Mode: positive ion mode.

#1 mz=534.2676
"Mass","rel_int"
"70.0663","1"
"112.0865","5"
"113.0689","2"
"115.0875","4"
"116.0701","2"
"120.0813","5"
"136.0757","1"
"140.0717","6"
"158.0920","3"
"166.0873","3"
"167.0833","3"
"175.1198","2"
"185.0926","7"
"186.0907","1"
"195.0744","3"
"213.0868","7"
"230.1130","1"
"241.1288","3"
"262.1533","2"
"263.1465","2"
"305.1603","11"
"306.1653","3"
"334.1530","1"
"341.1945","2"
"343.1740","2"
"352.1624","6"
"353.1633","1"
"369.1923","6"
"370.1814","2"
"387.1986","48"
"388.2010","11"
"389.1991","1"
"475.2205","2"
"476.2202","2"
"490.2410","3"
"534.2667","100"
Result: Likely formula C24H35N7O7 ([M+H]+, ion C24H36N7O7+). (p = 0.90). RT = 3.1 min.
Structure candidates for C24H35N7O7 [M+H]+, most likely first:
- CC(O)C(NC(=O)C1CCC(=O)N1)C(=O)NC(CCCNC(=N)N)C(=O)NC(Cc1ccccc1)C(=O)O (in silico) (0.17)
- none of these (0.83)
Assigned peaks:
- 534.2667 = precursor
- 490.2410 = C22H32N7O6+
- 475.2205 = C23H31N4O7+
- 387.1986 = C15H27N6O6+
- 352.1624 = C15H22N5O5+
- 341.1945 = C14H25N6O4+
- 263.1465 = C8H19N6O4+
- 213.0868 = C9H13N2O4+
- 185.0926 = C8H13N2O3+
- 175.1198 = C6H15N4O2+
- 166.0873 = C9H12NO2+
- 158.0920 = C6H12N3O2+
- 140.0717 = C7H10NO2+
- 120.0813 = C8H10N+
- 115.0875 = C5H11N2O+
- 112.0865 = C5H10N3+

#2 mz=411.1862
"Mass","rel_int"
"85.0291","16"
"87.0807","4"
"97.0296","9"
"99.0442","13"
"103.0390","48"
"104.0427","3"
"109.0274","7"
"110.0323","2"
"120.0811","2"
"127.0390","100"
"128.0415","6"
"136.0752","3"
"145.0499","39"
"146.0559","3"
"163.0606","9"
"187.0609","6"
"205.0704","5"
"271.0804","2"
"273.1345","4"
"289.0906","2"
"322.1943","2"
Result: Likely formula C17H30O11 ([M+H]+, ion C17H31O11+). Class: Saccharolipids. (p = 0.96). RT = 3.3 min.
Structure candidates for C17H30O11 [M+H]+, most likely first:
- CC(O)CC(C)OC1OC(COC(=O)CC(C)(O)CC(=O)O)C(O)C(O)C1O (in silico) (0.13)
- none of these (0.87)
Assigned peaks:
- 273.1345 = C13H21O6+
- 205.0704 = C8H13O6+
- 187.0609 = C8H11O5+
- 163.0606 = C6H11O5+
- 145.0499 = C6H9O4+
- 127.0390 = C6H7O3+
- 103.0390 = C4H7O3+
- 99.0442 = C5H7O2+
- 85.0291 = C4H5O2+

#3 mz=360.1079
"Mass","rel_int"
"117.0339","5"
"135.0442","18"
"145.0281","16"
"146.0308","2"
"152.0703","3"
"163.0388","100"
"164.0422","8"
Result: Composition C18H18NO7+; not identified further. Class: Carboxylic acids and derivatives. (p = 1.00). RT = 3.5 min.
Assigned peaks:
- 163.0388 = C9H7O3+
- 145.0281 = C9H5O2+
- 135.0442 = C8H7O2+
- 117.0339 = C8H5O+

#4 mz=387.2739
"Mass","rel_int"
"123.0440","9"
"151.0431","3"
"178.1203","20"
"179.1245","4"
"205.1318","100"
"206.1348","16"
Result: Composition C20H36N4NaO2+; not identified further. (p = 0.98). RT = 4.1 min.
Assigned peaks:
- 205.1318 = C10H18N2NaO+
- 178.1203 = C9H17NNaO+
- 123.0440 = C7H7O2+

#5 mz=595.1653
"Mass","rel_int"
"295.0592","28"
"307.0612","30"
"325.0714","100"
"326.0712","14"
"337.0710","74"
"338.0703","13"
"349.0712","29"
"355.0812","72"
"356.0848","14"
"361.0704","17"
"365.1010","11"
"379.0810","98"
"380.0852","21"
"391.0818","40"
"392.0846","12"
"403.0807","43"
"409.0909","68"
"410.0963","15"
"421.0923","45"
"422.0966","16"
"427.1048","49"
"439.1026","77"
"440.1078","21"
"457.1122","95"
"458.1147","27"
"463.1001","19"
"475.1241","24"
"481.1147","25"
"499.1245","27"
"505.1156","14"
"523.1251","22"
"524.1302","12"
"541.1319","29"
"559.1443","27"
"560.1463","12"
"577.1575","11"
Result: [M+H]+, C27H30O15, O=c1cc(-c2ccc(O)cc2)oc2c(C3OC(CO)C(O)C(O)C3O)c(O)c(C3OC(CO)C(O)C(O)C3O)c(O)c12, Vicenin 2 [level 2] Ambiguous: 5,7-dihydroxy-3-(4-hydroxyphenyl)-6,8-bis[3,4,5-trihydroxy-6-(hydroxymethyl)oxan-2-yl]chromen-4-one (O=c1c(-c2ccc(O)cc2)coc2c(C3OC(CO)C(O)C(O)C3O)c(O)c(C3OC(CO)C(O)C(O)C3O)c(O)c12) fits too. Class: Phenylpropanoids and polyketides > Flavonoids. RT = 3.4 min.
Assigned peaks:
- 577.1575 = C27H29O14+
- 559.1443 = C27H27O13+
- 523.1251 = C27H23O11+
- 499.1245 = C25H23O11+
- 481.1147 = C25H21O10+
- 475.1241 = C23H23O11+
- 457.1122 = C23H21O10+
- 365.1010 = C21H17O6+
- 355.0812 = C19H15O7+
- 337.0710 = C19H13O6+
- 325.0714 = C18H13O6+
- 307.0612 = C18H11O5+
- 295.0592 = C17H11O5+

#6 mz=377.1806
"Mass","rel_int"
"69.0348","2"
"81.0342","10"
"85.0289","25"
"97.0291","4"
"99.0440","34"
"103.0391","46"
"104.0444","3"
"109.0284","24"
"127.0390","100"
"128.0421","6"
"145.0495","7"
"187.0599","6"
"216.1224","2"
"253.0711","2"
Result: Composition C17H29O9+; not identified further. (p = 0.93). RT = 3.9 min.
Structure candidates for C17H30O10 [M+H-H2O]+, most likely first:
- CCCC(C)OC1OC(COC(=O)CC(C)(O)CC(=O)O)C(O)C(O)C1O (0.11)
- none of these (0.89)
Assigned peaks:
- 187.0599 = C8H11O5+
- 145.0495 = C6H9O4+
- 127.0390 = C6H7O3+
- 109.0284 = C6H5O2+
- 103.0391 = C4H7O3+
- 99.0440 = C5H7O2+
- 97.0291 = C5H5O2+
- 85.0289 = C4H5O2+
- 81.0342 = C5H5O+

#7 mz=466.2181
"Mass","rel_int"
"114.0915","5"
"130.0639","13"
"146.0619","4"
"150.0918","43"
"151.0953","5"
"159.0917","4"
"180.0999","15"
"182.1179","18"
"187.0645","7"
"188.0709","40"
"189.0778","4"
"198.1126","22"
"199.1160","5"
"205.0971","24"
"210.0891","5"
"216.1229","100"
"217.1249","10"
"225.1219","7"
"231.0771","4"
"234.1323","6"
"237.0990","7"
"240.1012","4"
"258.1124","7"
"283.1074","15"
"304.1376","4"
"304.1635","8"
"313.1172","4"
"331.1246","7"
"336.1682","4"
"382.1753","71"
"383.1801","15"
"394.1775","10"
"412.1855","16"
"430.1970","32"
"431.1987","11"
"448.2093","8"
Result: Likely formula C22H31N3O8 ([M+H]+, ion C22H32N3O8+). Class: Carboxylic acids and derivatives. (p = 0.97). RT = 3.0 min.
Structure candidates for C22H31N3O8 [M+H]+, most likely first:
- CC(C)C(NCC(=O)C(O)C(O)C(O)CO)C(=O)NC(Cc1c[nH]c2ccccc12)C(=O)O (in silico) (0.12)
- CC(C)C(NCC1(O)OC(CO)C(O)C1O)C(=O)NC(Cc1c[nH]c2ccccc12)C(=O)O (in silico) (0.07)
- none of these (0.81)
Assigned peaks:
- 448.2093 = C22H30N3O7+
- 430.1970 = C22H28N3O6+
- 412.1855 = C22H26N3O5+
- 394.1775 = C22H24N3O4+
- 382.1753 = C21H24N3O4+
- 258.1124 = C15H16NO3+
- 240.1012 = C15H14NO2+
- 216.1229 = C10H18NO4+
- 205.0971 = C11H13N2O2+
- 198.1126 = C10H16NO3+
- 188.0709 = C11H10NO2+
- 182.1179 = C10H16NO2+
- 159.0917 = C10H11N2+
- 150.0918 = C9H12NO+
- 114.0915 = C6H12NO+

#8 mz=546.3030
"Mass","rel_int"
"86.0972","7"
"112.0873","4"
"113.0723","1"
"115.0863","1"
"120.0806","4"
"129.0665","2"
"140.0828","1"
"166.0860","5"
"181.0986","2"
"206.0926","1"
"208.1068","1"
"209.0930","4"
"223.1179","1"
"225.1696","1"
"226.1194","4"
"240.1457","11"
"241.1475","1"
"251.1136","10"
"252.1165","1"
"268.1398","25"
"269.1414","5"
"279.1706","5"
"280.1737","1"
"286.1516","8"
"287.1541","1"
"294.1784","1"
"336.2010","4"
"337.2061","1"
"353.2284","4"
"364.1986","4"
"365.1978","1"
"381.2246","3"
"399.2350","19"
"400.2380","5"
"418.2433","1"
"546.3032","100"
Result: Likely formula C26H39N7O6 ([M+H]+, ion C26H40N7O6+). Class: Polypeptides. (p = 0.97). RT = 3.8 min.
Structure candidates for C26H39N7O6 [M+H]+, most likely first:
- CC(C)CC(NC(=O)C(CCCNC(=N)N)NC(=O)C1CCC(=O)N1)C(=O)NC(Cc1ccccc1)C(=O)O (in silico) (0.09)
- CCC(C)C(NC(=O)C(CCCNC(=N)N)NC(=O)C1CCC(=O)N1)C(=O)NC(Cc1ccccc1)C(=O)O (in silico) (0.08)
- none of these (0.83)
Assigned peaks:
- 546.3032 = precursor
- 399.2350 = C17H31N6O5+
- 381.2246 = C17H29N6O4+
- 364.1986 = C17H26N5O4+
- 294.1784 = C10H24N5O5+
- 286.1516 = C11H20N5O4+
- 279.1706 = C15H23N2O3+
- 268.1398 = C11H18N5O3+
- 251.1136 = C11H15N4O3+
- 240.1457 = C10H18N5O2+
- 226.1194 = C10H16N3O3+
- 223.1179 = C9H19O6+
- 209.0930 = C10H13N2O3+
- 166.0860 = C9H12NO2+
- 129.0665 = C5H9N2O2+
- 120.0806 = C8H10N+
- 115.0863 = C5H11N2O+
- 112.0873 = C5H10N3+
- 86.0972 = C5H12N+

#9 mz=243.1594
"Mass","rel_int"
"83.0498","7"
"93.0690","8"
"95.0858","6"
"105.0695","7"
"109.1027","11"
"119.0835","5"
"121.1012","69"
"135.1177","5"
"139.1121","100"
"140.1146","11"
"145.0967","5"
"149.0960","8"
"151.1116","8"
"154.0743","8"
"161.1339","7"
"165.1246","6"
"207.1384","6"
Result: Likely formula C13H22O4 ([M+H]+, ion C13H23O4+). (p = 0.91). RT = 3.5 min.
Assigned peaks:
- 207.1384 = C13H19O2+
- 151.1116 = C10H15O+
- 149.0960 = C10H13O+
- 139.1121 = C9H15O+
- 135.1177 = C10H15+
- 121.1012 = C9H13+
- 105.0695 = C8H9+
- 95.0858 = C7H11+
- 93.0690 = C7H9+
- 83.0498 = C5H7O+

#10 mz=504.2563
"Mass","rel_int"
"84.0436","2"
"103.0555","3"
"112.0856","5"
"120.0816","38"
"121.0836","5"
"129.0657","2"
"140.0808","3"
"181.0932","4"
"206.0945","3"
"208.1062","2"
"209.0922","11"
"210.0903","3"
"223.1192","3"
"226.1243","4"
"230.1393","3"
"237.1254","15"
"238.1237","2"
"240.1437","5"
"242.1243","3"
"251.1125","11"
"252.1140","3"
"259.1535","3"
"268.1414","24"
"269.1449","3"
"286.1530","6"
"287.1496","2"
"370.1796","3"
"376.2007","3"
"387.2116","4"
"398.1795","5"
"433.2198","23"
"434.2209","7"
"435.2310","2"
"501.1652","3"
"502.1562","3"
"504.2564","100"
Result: Likely formula C23H33N7O6 ([M+H]+, ion C23H34N7O6+). Class: Polypeptides. (p = 0.93). RT = 2.9 min.
Structure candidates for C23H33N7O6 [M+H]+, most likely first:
- CC(NC(=O)C(Cc1ccccc1)NC(=O)C(CCCNC(=N)N)NC(=O)C1CCC(=O)N1)C(=O)O (in silico) (0.18)
- none of these (0.82)
Assigned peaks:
- 504.2564 = precursor
- 433.2198 = C20H29N6O5+
- 398.1795 = C15H24N7O6+
- 387.2116 = C16H29N5O6+•
- 268.1414 = C11H18N5O3+
- 259.1535 = C13H23O5+
- 242.1243 = C9H16N5O3+
- 240.1437 = C9H22NO6+
- 238.1237 = C16H16NO+
- 237.1254 = C15H15N3+•
- 223.1192 = C10H15N4O2+
- 209.0922 = C10H13N2O3+
- 181.0932 = C4H13N4O4+
- 129.0657 = C5H9N2O2+
- 120.0816 = C8H10N+
- 84.0436 = C4H6NO+

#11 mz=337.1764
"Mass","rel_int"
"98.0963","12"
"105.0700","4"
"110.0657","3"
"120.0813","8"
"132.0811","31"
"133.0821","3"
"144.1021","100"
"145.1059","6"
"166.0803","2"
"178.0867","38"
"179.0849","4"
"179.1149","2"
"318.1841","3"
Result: Likely formula C17H24N2O5 ([M+H]+, ion C17H25N2O5+). Class: Carboxylic acids and derivatives. (p = 0.94). RT = 3.4 min.
Structure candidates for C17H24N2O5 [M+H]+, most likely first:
- CC(C)CC(NC(=O)C(Cc1ccccc1)NCC(=O)O)C(=O)O (0.23)
- CCC(C)C(NC(=O)C(Cc1ccccc1)NCC(=O)O)C(=O)O (in silico) (0.09)
- none of these (0.68)
Assigned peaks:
- 178.0867 = C10H12NO2+
- 144.1021 = C7H14NO2+
- 132.0811 = C9H10N+
- 120.0813 = C8H10N+
- 98.0963 = C6H12N+

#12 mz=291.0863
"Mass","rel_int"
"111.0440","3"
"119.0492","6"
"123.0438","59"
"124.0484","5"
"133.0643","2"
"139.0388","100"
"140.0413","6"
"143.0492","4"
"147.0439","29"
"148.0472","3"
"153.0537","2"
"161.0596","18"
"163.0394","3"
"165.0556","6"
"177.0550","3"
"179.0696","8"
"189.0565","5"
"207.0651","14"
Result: [M+H]+ of epicatechin (C15H14O6); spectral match. Oc1cc(O)c2c(c1)OC(c1ccc(O)c(O)c1)C(O)C2 The isomer 3`,4,4`,5,7-Pentahydroxyflavan (Oc1cc(O)c2c(c1)OC(c1ccc(O)c(O)c1)CC2O) fits about as well. RT = 3.1 min.
Assigned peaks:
- 207.0651 = C11H11O4+
- 179.0696 = C10H11O3+
- 177.0550 = C10H9O3+
- 165.0556 = C9H9O3+
- 163.0394 = C9H7O3+
- 161.0596 = C10H9O2+
- 147.0439 = C9H7O2+
- 143.0492 = C10H7O+
- 139.0388 = C7H7O3+
- 133.0643 = C9H9O+
- 123.0438 = C7H7O2+
- 119.0492 = C8H7O+
- 111.0440 = C6H7O2+

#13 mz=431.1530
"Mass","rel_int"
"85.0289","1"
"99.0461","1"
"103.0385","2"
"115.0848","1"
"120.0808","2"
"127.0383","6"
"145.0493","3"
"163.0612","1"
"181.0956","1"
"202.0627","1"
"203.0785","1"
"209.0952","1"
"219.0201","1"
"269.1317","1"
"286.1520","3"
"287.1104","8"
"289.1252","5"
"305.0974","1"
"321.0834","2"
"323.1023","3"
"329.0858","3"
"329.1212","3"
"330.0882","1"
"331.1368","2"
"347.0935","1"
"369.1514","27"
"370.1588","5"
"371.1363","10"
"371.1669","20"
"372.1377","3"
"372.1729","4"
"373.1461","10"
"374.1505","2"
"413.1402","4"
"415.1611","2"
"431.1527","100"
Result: Likely formula C17H28O11 ([M+Na]+, ion C17H28NaO11+). Class: Saccharolipids. (p = 0.95). RT = 3.0 min.
Assigned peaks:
- 431.1527 = precursor
- 373.1461 = C15H26NaO9+
- 369.1514 = C16H26NaO8+
- 331.1368 = C13H24NaO8+
- 329.1212 = C13H22NaO8+
- 289.1252 = C11H22NaO7+
- 287.1104 = C11H20NaO7+
- 145.0493 = C6H9O4+
- 127.0383 = C6H7O3+
- 103.0385 = C4H7O3+
- 85.0289 = C4H5O2+

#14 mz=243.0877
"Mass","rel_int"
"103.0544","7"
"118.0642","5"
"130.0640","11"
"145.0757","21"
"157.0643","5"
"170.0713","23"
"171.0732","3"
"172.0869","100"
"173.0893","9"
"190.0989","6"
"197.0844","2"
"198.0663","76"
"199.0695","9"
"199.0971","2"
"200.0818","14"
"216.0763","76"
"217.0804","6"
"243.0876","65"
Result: lumichrome, C12H10N4O2, [M+H]+, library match (level 2). SMILES Cc1cc2nc3[nH]c(=O)[nH]c(=O)c3nc2cc1C. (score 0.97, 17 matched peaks). RT = 4.0 min.
Assigned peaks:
- 243.0876 = precursor
- 216.0763 = C11H10N3O2+
- 200.0818 = C11H10N3O+
- 199.0971 = C11H11N4+
- 198.0663 = C11H8N3O+
- 172.0869 = C10H10N3+
- 170.0713 = C10H8N3+
- 145.0757 = C9H9N2+
- 103.0544 = C8H7+

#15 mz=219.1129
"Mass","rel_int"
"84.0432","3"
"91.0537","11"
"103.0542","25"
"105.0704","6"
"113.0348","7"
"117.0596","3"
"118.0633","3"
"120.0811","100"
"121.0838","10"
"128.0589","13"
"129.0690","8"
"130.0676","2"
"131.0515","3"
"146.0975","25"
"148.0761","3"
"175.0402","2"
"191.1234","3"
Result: Likely formula C12H14N2O2 ([M+H]+, ion C12H15N2O2+). Class: Carboxylic acids and derivatives. (p = 0.99). RT = 2.9 min.
Structure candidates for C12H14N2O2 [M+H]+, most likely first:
- Cyclo(L-Phe-Ala), CC1NC(=O)C(Cc2ccccc2)NC1=O (0.45)
- none of these (0.55)
Assigned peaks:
- 146.0975 = C10H12N+
- 120.0811 = C8H10N+
- 113.0348 = C4H5N2O2+
- 105.0704 = C8H9+
- 103.0542 = C8H7+
- 91.0537 = C7H7+

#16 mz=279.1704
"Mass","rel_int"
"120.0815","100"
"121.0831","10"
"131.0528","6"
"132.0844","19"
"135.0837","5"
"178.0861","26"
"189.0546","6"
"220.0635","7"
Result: Likely formula C15H22N2O3 ([M+H]+, ion C15H23N2O3+). Class: Carboxylic acids and derivatives. (p = 0.96). RT = 4.2 min.
Assigned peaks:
- 178.0861 = C10H12NO2+
- 120.0815 = C8H10N+

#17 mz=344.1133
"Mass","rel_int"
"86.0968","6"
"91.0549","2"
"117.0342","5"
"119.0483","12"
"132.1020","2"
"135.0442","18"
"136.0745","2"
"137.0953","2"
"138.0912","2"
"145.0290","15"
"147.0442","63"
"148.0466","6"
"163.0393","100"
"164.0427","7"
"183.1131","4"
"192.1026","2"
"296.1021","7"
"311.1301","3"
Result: Composition C18H18NO6+; not identified further. (p = 1.00). RT = 3.7 min.
Assigned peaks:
- 163.0393 = C9H7O3+
- 147.0442 = C9H7O2+
- 145.0290 = C9H5O2+
- 135.0442 = C8H7O2+
- 119.0483 = C8H7O+
- 117.0342 = C8H5O+

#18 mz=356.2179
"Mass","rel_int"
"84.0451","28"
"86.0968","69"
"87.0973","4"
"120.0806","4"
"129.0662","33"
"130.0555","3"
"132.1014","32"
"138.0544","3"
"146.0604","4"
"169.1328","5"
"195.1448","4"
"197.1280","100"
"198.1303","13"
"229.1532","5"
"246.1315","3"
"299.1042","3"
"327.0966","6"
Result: Composition C17H30N3O5+; not identified further. (p = 1.00). RT = 4.1 min.
Assigned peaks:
- 197.1280 = C10H17N2O2+
- 169.1328 = C9H17N2O+
- 146.0604 = C9H8NO+
- 132.1014 = C6H14NO2+
- 129.0662 = C5H9N2O2+
- 86.0968 = C5H12N+
- 84.0451 = C4H6NO+

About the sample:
Source given for the study: food metagenome
Instrument: maXis
Preparation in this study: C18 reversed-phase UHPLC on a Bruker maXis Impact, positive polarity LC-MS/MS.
Material: chocolate cake
Setting: food
Method: maXis Impact C18 RP-UHPLC positive mode
Rerun: yes
Title: GFOP CMI workshop test data
Repository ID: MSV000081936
